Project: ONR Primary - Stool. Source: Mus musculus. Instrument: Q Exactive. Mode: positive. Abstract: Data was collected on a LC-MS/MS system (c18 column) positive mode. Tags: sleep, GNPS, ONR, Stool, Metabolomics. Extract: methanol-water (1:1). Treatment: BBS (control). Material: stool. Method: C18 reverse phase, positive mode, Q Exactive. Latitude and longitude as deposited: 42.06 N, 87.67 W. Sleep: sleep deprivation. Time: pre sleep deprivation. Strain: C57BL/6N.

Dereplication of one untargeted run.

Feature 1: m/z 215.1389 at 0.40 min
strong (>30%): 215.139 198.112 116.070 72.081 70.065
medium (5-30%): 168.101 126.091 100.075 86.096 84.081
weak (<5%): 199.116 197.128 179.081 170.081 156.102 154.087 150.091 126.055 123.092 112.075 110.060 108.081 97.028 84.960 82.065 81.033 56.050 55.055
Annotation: C10H19N2O3+; most likely C10H18N2O3 as [M+H]+. No structure assigned. Likely class: Carboxylic acids and derivatives.
Annotated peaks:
- 70.065 = C4H8N+
- 72.081 = C4H10N+
- 84.081 = C5H10N+
- 86.096 = C5H12N+
- 100.075 = C5H10NO+
- 116.070 = C5H10NO2+ (loss of C5H9NO)
- 123.092 = C7H11N2+ (loss of C3H8O3)
- 126.091 = C7H12NO+ (loss of C3H7NO2)
- 150.091 = C9H12NO+ (loss of CH7NO2)
- 156.102 = C8H14NO2+ (loss of C2H5NO)
- 168.101 = C9H14NO2+ (loss of CH5NO)
- 170.081 = C8H12NO3+ (loss of C2H7N)
- 197.128 = C10H17N2O2+ (loss of H2O)
- 198.112 = C10H16NO3+ (loss of NH3)
- 215.139 = precursor
Structure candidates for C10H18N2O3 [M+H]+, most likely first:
- 1-(4-amino-2-methylbutanoyl)pyrrolidine-2-carboxylic acid, CC(CCN)C(=O)N1CCCC1C(=O)O (7%)
- 1-(5-aminopentanoyl)pyrrolidine-2-carboxylic acid, NCCCCC(=O)N1CCCC1C(=O)O (in silico) (6%)
- none of these (87%)

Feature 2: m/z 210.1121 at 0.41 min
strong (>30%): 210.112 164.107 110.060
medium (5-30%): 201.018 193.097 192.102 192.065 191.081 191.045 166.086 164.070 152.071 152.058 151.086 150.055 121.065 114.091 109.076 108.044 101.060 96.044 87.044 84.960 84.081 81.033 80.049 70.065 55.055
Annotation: C11H16NO3+; most likely C11H15NO3 as [M+H]+. No structure assigned.
Annotated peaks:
- 55.055 = C4H7+
- 70.065 = C4H8N+
- 80.049 = C5H6N+
- 81.033 = C5H5O+
- 84.081 = C5H10N+
- 87.044 = C4H7O2+
- 96.044 = C5H6NO+
- 101.060 = C5H9O2+
- 108.044 = C6H6NO+
- 110.060 = C6H8NO+
- 114.091 = C6H12NO+ (loss of C5H4O2)
- 121.065 = C8H9O+ (loss of C3H7NO2)
- 150.055 = C8H8NO2+ (loss of C3H8O)
- 152.071 = C8H10NO2+ (loss of C3H6O)
- 164.070 = C9H10NO2+ (loss of C2H6O)
- 164.107 = C10H14NO+ (loss of CH2O2)
- 166.086 = C9H12NO2+ (loss of C2H4O)
- 192.102 = C11H14NO2+ (loss of H2O)
- 210.112 = precursor
Structure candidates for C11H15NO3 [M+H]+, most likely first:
- p-Lactophenetide, CCOc1ccc(NC(=O)C(C)O)cc1 (15%)
- 2-(4-hydroxyanilino)-3-methylbutanoic acid, CC(C)C(Nc1ccc(O)cc1)C(=O)O (3%)
- none of these (82%)

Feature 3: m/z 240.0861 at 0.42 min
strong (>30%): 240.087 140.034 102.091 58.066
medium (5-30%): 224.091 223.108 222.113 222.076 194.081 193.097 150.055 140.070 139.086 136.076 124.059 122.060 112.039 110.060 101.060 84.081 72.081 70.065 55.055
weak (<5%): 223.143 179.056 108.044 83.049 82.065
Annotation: C11H14NO5+; most likely C11H13NO5 as [M+H]+. No structure assigned.
Annotated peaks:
- 55.055 = C4H7+
- 58.066 = C3H8N+
- 70.065 = C4H8N+
- 72.081 = C4H10N+
- 82.065 = C5H8N+
- 83.049 = C5H7O+
- 84.081 = C5H10N+
- 101.060 = C5H9O2+
- 108.044 = C6H6NO+
- 110.060 = C6H8NO+
- 112.039 = C5H6NO2+
- 122.060 = C7H8NO+
- 136.076 = C8H10NO+
- 140.034 = C6H6NO3+
- 140.070 = C7H10NO2+
- 150.055 = C8H8NO2+ (loss of C3H6O3)
- 194.081 = C10H12NO3+ (loss of CH2O2)
- 222.076 = C11H12NO4+ (loss of H2O)
- 240.087 = precursor
